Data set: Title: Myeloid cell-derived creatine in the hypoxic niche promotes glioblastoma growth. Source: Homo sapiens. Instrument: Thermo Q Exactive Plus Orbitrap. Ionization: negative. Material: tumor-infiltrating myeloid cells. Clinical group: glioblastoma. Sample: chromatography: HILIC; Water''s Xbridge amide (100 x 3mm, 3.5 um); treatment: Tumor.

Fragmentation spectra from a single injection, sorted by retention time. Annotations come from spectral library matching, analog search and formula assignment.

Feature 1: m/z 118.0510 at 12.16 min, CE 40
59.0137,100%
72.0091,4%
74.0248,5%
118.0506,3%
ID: Likely formula C4H9NO3 ([M-H]-, ion C4H8NO3-). Likely class: Carboxylic acids and derivatives. (p = 0.95).
Fragment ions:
- m/z 59.0137 C2H3O2- (C2H5NO lost)
- m/z 74.0248 C2H4NO2- (C2H4O lost)
- m/z 118.0506 C4H8NO3- precursor
Structure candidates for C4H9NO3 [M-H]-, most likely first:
- threonine, CC(O)C(N)C(=O)O: 0.44
- N-hydroxy-N-(2-hydroxyethyl)acetamide, CC(=O)N(O)CCO: 0.09
- .gamma.-Amino-.beta.-hydroxybutyric acid, NCC(O)CC(=O)O: 0.08
- N-ethoxy-N-hydroxyacetamide, CCON(O)C(C)=O: 0.08
- N-hydroxy-N-(1-hydroxyethyl)acetamide, CC(=O)N(O)C(C)O: 0.05
- something else: 0.26

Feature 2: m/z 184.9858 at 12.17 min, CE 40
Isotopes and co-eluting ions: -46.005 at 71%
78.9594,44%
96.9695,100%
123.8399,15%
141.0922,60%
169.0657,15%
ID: The ion is C3H6O7P-. (p = 1.00).
Fragment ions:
- m/z 78.9594 O3P- (C3H6O4 lost)
- m/z 96.9695 H2O4P- (C3H4O3 lost)

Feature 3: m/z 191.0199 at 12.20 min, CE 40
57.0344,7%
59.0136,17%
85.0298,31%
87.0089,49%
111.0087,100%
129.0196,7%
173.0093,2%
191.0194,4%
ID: C6H8O7, seen as [M-H]-. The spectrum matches Citric acid, O=C(O)CC(O)(CC(=O)O)C(=O)O (MSI level 2). (Organic acids and derivatives / Carboxylic acids and derivatives).
Fragment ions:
- m/z 57.0344 C3H5O- (C3H2O6 lost)
- m/z 59.0136 C2H3O2- acetate or sugar cross-ring ion
- m/z 85.0298 C4H5O2- (C2H2O5 lost)
- m/z 87.0089 C3H3O3- (C3H4O4 lost)
- m/z 111.0087 C5H3O3- (CH4O4 lost)
- m/z 129.0196 C5H5O4- (CH2O3 lost)
- m/z 191.0194 C6H7O7- precursor

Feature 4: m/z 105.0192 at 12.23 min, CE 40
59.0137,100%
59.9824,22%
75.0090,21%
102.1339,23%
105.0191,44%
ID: The ion is C3H5O4-. (p = 1.00).
Fragment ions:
- m/z 59.0137 C2H3O2- (CH2O2 lost)
- m/z 75.0090 C2H3O3- (CH2O lost)
- m/z 105.0191 C3H5O4- precursor

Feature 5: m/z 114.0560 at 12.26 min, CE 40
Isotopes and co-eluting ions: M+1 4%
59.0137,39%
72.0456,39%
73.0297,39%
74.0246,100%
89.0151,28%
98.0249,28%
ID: Likely formula C5H9NO2 ([M-H]-, ion C5H8NO2-). (p = 0.90).
Fragment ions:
- m/z 59.0137 C2H3O2- (C3H5N lost)
- m/z 72.0456 C3H6NO- (C2H2O lost)
- m/z 73.0297 C3H5O2- (C2H3N lost)
- m/z 74.0246 C2H4NO2- (C3H4 lost)
- m/z 98.0249 C4H4NO2- (CH4 lost)
Structure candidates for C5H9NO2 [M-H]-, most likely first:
- N-Methyldiacetamide, CC(=O)N(C)C(C)=O: 0.07
- 2-(prop-1-en-2-ylamino)acetic acid, C=C(C)NCC(=O)O: 0.07
- N-hydroxy-N-prop-1-en-2-ylacetamide, C=C(C)N(O)C(C)=O: 0.03
- N-(2-oxopropyl)acetamide, CC(=O)CNC(C)=O: 0.03
- something else: 0.80
